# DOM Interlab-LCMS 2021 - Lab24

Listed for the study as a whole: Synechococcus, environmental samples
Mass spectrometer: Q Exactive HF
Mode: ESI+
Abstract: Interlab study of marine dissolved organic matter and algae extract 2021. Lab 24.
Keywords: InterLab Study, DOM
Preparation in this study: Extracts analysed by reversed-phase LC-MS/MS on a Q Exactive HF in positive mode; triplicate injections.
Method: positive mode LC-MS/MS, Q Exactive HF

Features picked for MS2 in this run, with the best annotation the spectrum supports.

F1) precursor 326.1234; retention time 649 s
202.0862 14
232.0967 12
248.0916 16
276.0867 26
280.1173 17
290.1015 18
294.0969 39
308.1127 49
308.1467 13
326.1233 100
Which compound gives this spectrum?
Likely formula C15H19NO7 ([M+H]+, ion C15H20NO7+). (p = 0.83).
Peak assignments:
  326.1233 = C15H20NO7+ (precursor)
  308.1127 = C15H18NO6+ loss of H2O
  294.0969 = C14H16NO6+ loss of CH4O
  280.1173 = C14H18NO5+ loss of CH2O2
  276.0867 = C14H14NO5+ loss of CH6O2
  248.0916 = C13H14NO4+ loss of C2H6O3
  232.0967 = C13H14NO3+ loss of C2H6O4
  202.0862 = C12H12NO2+ loss of C3H8O5

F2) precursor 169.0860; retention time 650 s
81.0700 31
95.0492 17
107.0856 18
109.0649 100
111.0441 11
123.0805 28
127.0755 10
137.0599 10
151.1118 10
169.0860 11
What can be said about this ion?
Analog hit: Vanylglycol | COc1cc(C(O)CO)ccc1O | [M+H-H2O]+ | delta +2.0157 | +H2. Ion formula C9H13O3+. The scaffold is a hypothesis.
Peak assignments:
  169.0860 = C9H13O3+ (precursor)
  137.0599 = C8H9O2+ loss of CH4O
  127.0755 = C7H11O2+ loss of C2H2O
  123.0805 = C8H11O+ loss of CH2O2
  111.0441 = C6H7O2+ loss of C3H6O
  109.0649 = C7H9O+ loss of C2H4O2
  107.0856 = C8H11+ loss of CH2O3
  95.0492 = C6H7O+ loss of C3H6O2
  81.0700 = C6H9+ loss of C3H4O3

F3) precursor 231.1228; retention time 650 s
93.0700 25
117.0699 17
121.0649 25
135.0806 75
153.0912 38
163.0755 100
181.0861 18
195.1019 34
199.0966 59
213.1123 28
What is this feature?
Likely formula C11H18O5 ([M+H]+, ion C11H19O5+). (p = 0.86).
Peak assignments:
  213.1123 = C11H17O4+ loss of H2O
  199.0966 = C10H15O4+ loss of CH4O
  195.1019 = C11H15O3+ loss of 2 H2O
  181.0861 = C10H13O3+ loss of CH6O2
  163.0755 = C10H11O2+ loss of CH8O3
  153.0912 = C9H13O2+ loss of C2H6O3
  135.0806 = C9H11O+ loss of C2H8O4
  121.0649 = C8H9O+ loss of C3H10O4
  117.0699 = C9H9+ loss of C2H10O5
  93.0700 = C7H9+ loss of C4H10O5

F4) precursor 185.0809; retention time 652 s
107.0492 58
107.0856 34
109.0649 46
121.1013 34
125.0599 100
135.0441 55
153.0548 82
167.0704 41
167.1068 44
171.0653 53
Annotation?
The ion is C9H13O4+. (p = 1.00).
Peak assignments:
  171.0653 = C8H11O4+ loss of CH2
  167.0704 = C9H11O3+ loss of H2O
  153.0548 = C8H9O3+ loss of CH4O
  135.0441 = C8H7O2+ loss of CH6O2
  125.0599 = C7H9O2+ loss of C2H4O2
  109.0649 = C7H9O+ loss of C2H4O3
  107.0856 = C8H11+ loss of CH2O4
  107.0492 = C7H7O+ loss of C2H6O3

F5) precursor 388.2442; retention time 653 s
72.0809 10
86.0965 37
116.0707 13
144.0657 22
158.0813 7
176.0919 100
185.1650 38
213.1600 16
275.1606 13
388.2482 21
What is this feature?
Likely formula C18H33N3O6 ([M+H]+, ion C18H34N3O6+). Likely class: Polypeptides. (p = 0.96).
Peak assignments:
  388.2482 = C18H34N3O6+ (precursor)
  275.1606 = C12H23N2O5+ loss of C6H11NO
  213.1600 = C11H21N2O2+ loss of C7H13NO4
  185.1650 = C10H21N2O+
  176.0919 = C7H14NO4+
  158.0813 = C7H12NO3+
  144.0657 = C6H10NO3+
  116.0707 = C5H10NO2+
  86.0965 = C5H12N+
  72.0809 = C4H10N+

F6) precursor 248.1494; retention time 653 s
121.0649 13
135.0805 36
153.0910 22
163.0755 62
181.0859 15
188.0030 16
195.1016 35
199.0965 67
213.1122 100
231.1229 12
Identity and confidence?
Likely formula C11H18O5 ([M+NH4]+, ion C11H22NO5+). (p = 0.99).
Peak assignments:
  231.1229 = C11H19O5+ loss of NH3
  213.1122 = C11H17O4+ loss of H2O + NH3
  199.0965 = C10H15O4+ loss of CH7NO
  195.1016 = C11H15O3+ loss of 2 H2O + NH3
  181.0859 = C10H13O3+ loss of CH9NO2
  163.0755 = C10H11O2+ loss of CH11NO3
  153.0910 = C9H13O2+ loss of C2H9NO3
  135.0805 = C9H11O+ loss of C2H11NO4
  121.0649 = C8H9O+ loss of C3H13NO4

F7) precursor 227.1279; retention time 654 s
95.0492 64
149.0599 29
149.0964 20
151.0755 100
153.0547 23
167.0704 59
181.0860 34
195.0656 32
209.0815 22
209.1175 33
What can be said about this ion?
Likely formula C12H18O4 ([M+H]+, ion C12H19O4+). (p = 0.98).
Peak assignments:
  209.1175 = C12H17O3+ loss of H2O
  181.0860 = C10H13O3+ loss of C2H6O
  167.0704 = C9H11O3+ loss of C3H8O
  153.0547 = C8H9O3+ loss of C4H10O
  151.0755 = C9H11O2+ loss of C3H8O2
  149.0964 = C10H13O+ loss of C2H6O3
  149.0599 = C9H9O2+ loss of C3H10O2
  95.0492 = C6H7O+ loss of C6H12O3

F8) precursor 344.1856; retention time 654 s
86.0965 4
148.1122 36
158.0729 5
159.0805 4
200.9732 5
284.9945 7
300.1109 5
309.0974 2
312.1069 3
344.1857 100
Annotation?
The ion is C20H26NO4+. (p = 0.91).
Peak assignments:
  344.1857 = C20H26NO4+ (precursor)
  159.0805 = C11H11O+ loss of C9H15NO3
  158.0729 = C11H10O+•
  148.1122 = C10H14N+ loss of C10H12O4
  86.0965 = C5H12N+

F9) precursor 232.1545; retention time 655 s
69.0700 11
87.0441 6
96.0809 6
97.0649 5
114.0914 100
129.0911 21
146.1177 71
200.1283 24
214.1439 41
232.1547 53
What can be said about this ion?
The ion is C11H22NO4+. Likely class: Fatty Acyls. (p = 1.00).
Peak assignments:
  232.1547 = C11H22NO4+ (precursor)
  214.1439 = C11H20NO3+ loss of H2O
  200.1283 = C10H18NO3+ loss of CH4O
  146.1177 = C7H16NO2+ loss of C4H6O2
  129.0911 = C7H13O2+ loss of C4H9NO2
  114.0914 = C6H12NO+ loss of C5H10O3
  97.0649 = C6H9O+ loss of C5H13NO3
  96.0809 = C6H10N+ loss of C5H12O4
  87.0441 = C4H7O2+ loss of C7H15NO2
  69.0700 = C5H9+ loss of C6H13NO4

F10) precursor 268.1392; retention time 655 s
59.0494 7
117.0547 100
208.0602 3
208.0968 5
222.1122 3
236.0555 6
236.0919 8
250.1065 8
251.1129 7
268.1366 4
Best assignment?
Likely formula C10H18O7 ([M+NH4]+, ion C10H22NO7+). Likely class: Carboxylic acids and derivatives. (p = 0.97).
Peak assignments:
  268.1366 = C10H22NO7+ (precursor)
  251.1129 = C10H19O7+ loss of NH3
  117.0547 = C5H9O3+ loss of C5H13NO4
  59.0494 = C3H7O+

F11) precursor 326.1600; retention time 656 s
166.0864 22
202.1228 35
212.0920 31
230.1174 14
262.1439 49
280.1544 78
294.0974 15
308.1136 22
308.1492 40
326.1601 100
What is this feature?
Likely formula C16H23NO6 ([M+H]+, ion C16H24NO6+). Likely class: Carboxylic acids and derivatives. (p = 0.90).
Peak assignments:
  326.1601 = C16H24NO6+ (precursor)
  308.1492 = C16H22NO5+ loss of H2O
  280.1544 = C15H22NO4+ loss of CH2O2
  262.1439 = C15H20NO3+ loss of CH2O2 + H2O
  230.1174 = C14H16NO2+ loss of C2H8O4
  212.0920 = C10H14NO4+ loss of C6H10O2
  202.1228 = C13H16NO+ loss of C3H8O5
  166.0864 = C9H12NO2+ loss of C7H12O4

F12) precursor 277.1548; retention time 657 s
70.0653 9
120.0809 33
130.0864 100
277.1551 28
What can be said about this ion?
Likely formula C15H20N2O3 ([M+H]+, ion C15H21N2O3+). Likely class: Carboxylic acids and derivatives. (p = 0.99).
Possible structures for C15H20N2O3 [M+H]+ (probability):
  0.14 COC(=O)C1CCCN1C(=O)C(N)Cc1ccccc1 (in silico)
  0.86 something else
Peak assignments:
  277.1551 = C15H21N2O3+ (precursor)
  130.0864 = C6H12NO2+ loss of C9H9NO
  120.0809 = C8H10N+ loss of C7H11NO3
  70.0653 = C4H8N+

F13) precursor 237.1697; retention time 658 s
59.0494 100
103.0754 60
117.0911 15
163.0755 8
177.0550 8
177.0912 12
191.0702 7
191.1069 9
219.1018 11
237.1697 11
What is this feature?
Likely formula C11H24O5 ([M+H]+, ion C11H25O5+). Likely class: Organooxygen compounds. (p = 0.99).
Peak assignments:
  237.1697 = C11H25O5+ (precursor)
  117.0911 = C6H13O2+ loss of C5H12O3
  103.0754 = C5H11O2+ loss of C6H14O3
  59.0494 = C3H7O+ loss of C8H18O4

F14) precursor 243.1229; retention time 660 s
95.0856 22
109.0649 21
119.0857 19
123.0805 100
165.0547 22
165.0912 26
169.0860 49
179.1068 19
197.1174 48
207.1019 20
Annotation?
Likely formula C12H18O5 ([M+H]+, ion C12H19O5+). (p = 0.85).
Peak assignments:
  207.1019 = C12H15O3+ loss of 2 H2O
  197.1174 = C11H17O3+ loss of CH2O2
  179.1068 = C11H15O2+ loss of CH2O2 + H2O
  169.0860 = C9H13O3+ loss of C3H6O2
  165.0912 = C10H13O2+ loss of C2H6O3
  165.0547 = C9H9O3+ loss of C3H10O2
  123.0805 = C8H11O+ loss of C4H8O4
  119.0857 = C9H11+ loss of C3H8O5
  109.0649 = C7H9O+ loss of C5H10O4
  95.0856 = C7H11+ loss of C5H8O5

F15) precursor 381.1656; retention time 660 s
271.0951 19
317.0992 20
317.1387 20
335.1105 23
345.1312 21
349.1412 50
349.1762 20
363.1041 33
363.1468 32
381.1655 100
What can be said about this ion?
Not annotated.

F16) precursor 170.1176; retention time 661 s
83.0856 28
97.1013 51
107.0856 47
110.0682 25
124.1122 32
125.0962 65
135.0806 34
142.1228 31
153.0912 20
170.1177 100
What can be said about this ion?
The ion is C9H16NO2+. (p = 1.00).
Peak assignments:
  170.1177 = C9H16NO2+ (precursor)
  153.0912 = C9H13O2+ loss of NH3
  142.1228 = C8H16NO+ loss of CO
  135.0806 = C9H11O+ loss of H2O + NH3
  125.0962 = C8H13O+ loss of CH3NO
  124.1122 = C8H14N+ loss of CH2O2
  107.0856 = C8H11+ loss of CH5NO2
  97.1013 = C7H13+ loss of C2H3NO2
  83.0856 = C6H11+ loss of C3H5NO2

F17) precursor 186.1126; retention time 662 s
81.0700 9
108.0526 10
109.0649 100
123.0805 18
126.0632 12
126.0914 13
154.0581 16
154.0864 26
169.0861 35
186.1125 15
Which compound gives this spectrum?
The ion is C9H16NO3+. (p = 1.00).
Peak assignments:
  186.1125 = C9H16NO3+ (precursor)
  169.0861 = C9H13O3+ loss of NH3
  154.0864 = C8H12NO2+ loss of CH4O
  123.0805 = C8H11O+ loss of CH5NO2
  109.0649 = C7H9O+ loss of C2H7NO2
  81.0700 = C6H9+ loss of C3H7NO3

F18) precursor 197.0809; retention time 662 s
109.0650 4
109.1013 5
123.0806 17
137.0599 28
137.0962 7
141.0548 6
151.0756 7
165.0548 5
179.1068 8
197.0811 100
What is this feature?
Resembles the [M+H-H2O]+ spectrum of Genipin (COC(=O)C1=COC(O)C2C(CO)=CCC12, m/z 209.0808); the precursor differs by -C. That gives C10H13O4+. The link is tentative.
Peak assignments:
  197.0811 = C10H13O4+ (precursor)
  165.0548 = C9H9O3+ loss of CH4O
  151.0756 = C9H11O2+ loss of CH2O2
  141.0548 = C7H9O3+ loss of C3H4O
  137.0599 = C8H9O2+ loss of C2H4O2
  123.0806 = C8H11O+ loss of C2H2O3
  109.1013 = C8H13+ loss of C2O4
  109.0650 = C7H9O+ loss of C3H4O3

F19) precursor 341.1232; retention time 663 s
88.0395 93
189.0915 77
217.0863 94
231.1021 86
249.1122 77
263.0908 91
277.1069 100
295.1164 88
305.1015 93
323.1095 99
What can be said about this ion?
Likely formula C16H20O8 ([M+H]+, ion C16H21O8+). (p = 0.93).
Peak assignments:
  305.1015 = C16H17O6+ loss of 2 H2O
  277.1069 = C15H17O5+ loss of CH2O2 + H2O
  263.0908 = C14H15O5+ loss of C2H6O3
  249.1122 = C14H17O4+ loss of C2H4O4
  231.1021 = C14H15O3+ loss of C2H6O5
  217.0863 = C13H13O3+ loss of C3H8O5
  189.0915 = C12H13O2+ loss of C4H8O6

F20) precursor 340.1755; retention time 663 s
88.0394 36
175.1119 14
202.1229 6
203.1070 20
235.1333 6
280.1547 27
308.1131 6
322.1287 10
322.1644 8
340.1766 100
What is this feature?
Likely formula C17H25NO6 ([M+H]+, ion C17H26NO6+). (p = 0.86).
Peak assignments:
  340.1766 = C17H26NO6+ (precursor)
  322.1644 = C17H24NO5+ loss of H2O
  280.1547 = C15H22NO4+ loss of C2H4O2
  235.1333 = C14H19O3+ loss of C3H7NO3
  203.1070 = C13H15O2+ loss of C4H11NO4
  202.1229 = C13H16NO+ loss of C4H10O5
  175.1119 = C12H15O+ loss of C5H11NO5
  88.0394 = C3H6NO2+

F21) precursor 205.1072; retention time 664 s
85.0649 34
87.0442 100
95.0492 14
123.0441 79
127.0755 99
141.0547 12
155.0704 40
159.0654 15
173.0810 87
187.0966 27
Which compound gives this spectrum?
Likely formula C9H16O5 ([M+H]+, ion C9H17O5+). (p = 0.98).
Peak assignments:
  187.0966 = C9H15O4+ loss of H2O
  173.0810 = C8H13O4+ loss of CH4O
  159.0654 = C7H11O4+ loss of C2H6O
  155.0704 = C8H11O3+ loss of CH6O2
  141.0547 = C7H9O3+ loss of C2H8O2
  127.0755 = C7H11O2+ loss of C2H6O3
  123.0441 = C7H7O2+ loss of C2H10O3
  95.0492 = C6H7O+ loss of C3H10O4
  87.0442 = C4H7O2+ loss of C5H10O3
  85.0649 = C5H9O+ loss of C4H8O4

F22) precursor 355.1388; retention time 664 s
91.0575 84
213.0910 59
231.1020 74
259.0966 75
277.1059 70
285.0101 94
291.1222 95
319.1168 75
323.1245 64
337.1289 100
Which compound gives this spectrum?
Likely formula C17H22O8 ([M+H]+, ion C17H23O8+). (p = 0.93).
Peak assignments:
  337.1289 = C17H21O7+ loss of H2O
  291.1222 = C16H19O5+ loss of CH2O2 + H2O
  259.0966 = C15H15O4+ loss of C2H8O4
  231.1020 = C14H15O3+ loss of C3H8O5
  213.0910 = C14H13O2+ loss of C3H10O6

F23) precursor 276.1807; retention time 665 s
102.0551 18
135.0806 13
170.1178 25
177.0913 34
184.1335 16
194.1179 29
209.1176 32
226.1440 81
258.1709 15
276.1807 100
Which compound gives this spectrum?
Likely formula C13H25NO5 ([M+H]+, ion C13H26NO5+). (p = 0.90).
Peak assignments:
  276.1807 = C13H26NO5+ (precursor)
  258.1709 = C13H24NO4+ loss of H2O
  226.1440 = C12H20NO3+ loss of CH6O2
  209.1176 = C12H17O3+ loss of CH9NO2
  194.1179 = C11H16NO2+ loss of C2H10O3
  184.1335 = C10H18NO2+ loss of C3H8O3
  177.0913 = C11H13O2+ loss of C2H13NO3
  170.1178 = C9H16NO2+ loss of C4H10O3
  135.0806 = C9H11O+ loss of C4H15NO4
  102.0551 = C4H8NO2+ loss of C9H18O3

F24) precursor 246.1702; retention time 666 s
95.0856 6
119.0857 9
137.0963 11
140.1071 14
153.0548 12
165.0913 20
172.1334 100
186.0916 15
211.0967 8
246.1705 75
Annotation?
The ion is C12H24NO4+. Likely class: Carboxylic acids and derivatives. (p = 0.99).
Peak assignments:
  246.1705 = C12H24NO4+ (precursor)
  172.1334 = C9H18NO2+ loss of C3H6O2
  165.0913 = C10H13O2+ loss of C2H11NO2
  140.1071 = C8H14NO+ loss of C4H10O3
  137.0963 = C9H13O+ loss of C3H11NO3
  119.0857 = C9H11+ loss of C3H13NO4
  95.0856 = C7H11+ loss of C5H13NO4

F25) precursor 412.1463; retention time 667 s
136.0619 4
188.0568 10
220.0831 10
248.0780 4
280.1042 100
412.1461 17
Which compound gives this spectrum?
Likely formula C16H21N5O8 ([M+H]+, ion C16H22N5O8+). Likely class: Purine nucleosides. (p = 0.99).
Possible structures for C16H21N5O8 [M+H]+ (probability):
  0.17 COC(=O)CC(Nc1ncnc2c1ncn2C1OC(CO)C(O)C1O)C(=O)OC (in silico)
  0.83 something else
Peak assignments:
  412.1461 = C16H22N5O8+ (precursor)
  280.1042 = C11H14N5O4+ loss of C5H8O4
  220.0831 = C9H10N5O2+ loss of C7H12O6
  188.0568 = C8H6N5O+
  136.0619 = C5H6N5+

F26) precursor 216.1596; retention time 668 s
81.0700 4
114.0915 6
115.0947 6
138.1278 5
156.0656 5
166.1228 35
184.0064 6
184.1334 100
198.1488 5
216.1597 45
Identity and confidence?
Likely formula C11H21NO3 ([M+H]+, ion C11H22NO3+). (p = 0.89).
Peak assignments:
  216.1597 = C11H22NO3+ (precursor)
  198.1488 = C11H20NO2+ loss of H2O
  184.1334 = C10H18NO2+ loss of CH4O
  166.1228 = C10H16NO+ loss of CH6O2
  138.1278 = C9H16N+ loss of C2H6O3
  114.0915 = C6H12NO+ loss of C5H10O2
  81.0700 = C6H9+ loss of C5H13NO3

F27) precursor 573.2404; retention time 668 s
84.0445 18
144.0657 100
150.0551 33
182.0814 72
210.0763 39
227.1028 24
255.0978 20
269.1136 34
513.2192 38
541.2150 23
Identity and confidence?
The ion is C24H37N4O12+. Likely class: Carboxylic acids and derivatives. (p = 0.91).
Peak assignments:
  541.2150 = C23H33N4O11+ loss of CH4O
  513.2192 = C22H33N4O10+ loss of C2H4O2
  269.1136 = C12H17N2O5+
  255.0978 = C11H15N2O5+
  227.1028 = C10H15N2O4+
  210.0763 = C10H12NO4+
  182.0814 = C9H12NO3+
  150.0551 = C8H8NO2+
  144.0657 = C6H10NO3+
  84.0445 = C4H6NO+

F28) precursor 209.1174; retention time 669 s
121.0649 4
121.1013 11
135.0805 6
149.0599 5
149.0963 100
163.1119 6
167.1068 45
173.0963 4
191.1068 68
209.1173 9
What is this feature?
The ion is C12H17O3+. (p = 1.00).
Peak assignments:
  209.1173 = C12H17O3+ (precursor)
  191.1068 = C12H15O2+ loss of H2O
  173.0963 = C12H13O+ loss of 2 H2O
  167.1068 = C10H15O2+ loss of C2H2O
  163.1119 = C11H15O+ loss of CH2O2
  149.0963 = C10H13O+ loss of C2H4O2
  149.0599 = C9H9O2+ loss of C3H8O
  135.0805 = C9H11O+ loss of C3H6O2
  121.1013 = C9H13+ loss of C3H4O3

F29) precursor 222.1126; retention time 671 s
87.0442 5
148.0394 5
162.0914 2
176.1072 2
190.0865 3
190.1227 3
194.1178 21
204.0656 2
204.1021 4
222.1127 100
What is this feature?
Likely formula C12H15NO3 ([M+H]+, ion C12H16NO3+). (p = 0.85).
Peak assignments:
  222.1127 = C12H16NO3+ (precursor)
  204.1021 = C12H14NO2+ loss of H2O
  194.1178 = C11H16NO2+ loss of CO
  190.0865 = C11H12NO2+ loss of CH4O
  176.1072 = C11H14NO+ loss of CH2O2
  162.0914 = C10H12NO+ loss of C2H4O2
  148.0394 = C8H6NO2+ loss of C4H10O
  87.0442 = C4H7O2+ loss of C8H9NO

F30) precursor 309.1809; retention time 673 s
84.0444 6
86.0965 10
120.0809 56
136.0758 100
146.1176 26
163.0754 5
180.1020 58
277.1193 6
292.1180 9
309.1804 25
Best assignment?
Likely formula C16H24N2O4 ([M+H]+, ion C16H25N2O4+). Likely class: Carboxylic acids and derivatives. (p = 0.99).
Peak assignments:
  309.1804 = C16H25N2O4+ (precursor)
  180.1020 = C10H14NO2+ loss of C6H11NO2
  163.0754 = C10H11O2+ loss of C6H14N2O2
  146.1176 = C7H16NO2+ loss of C9H9NO2
  136.0758 = C8H10NO+ loss of C8H15NO3
  120.0809 = C8H10N+ loss of C8H15NO4
  86.0965 = C5H12N+
  84.0444 = C4H6NO+
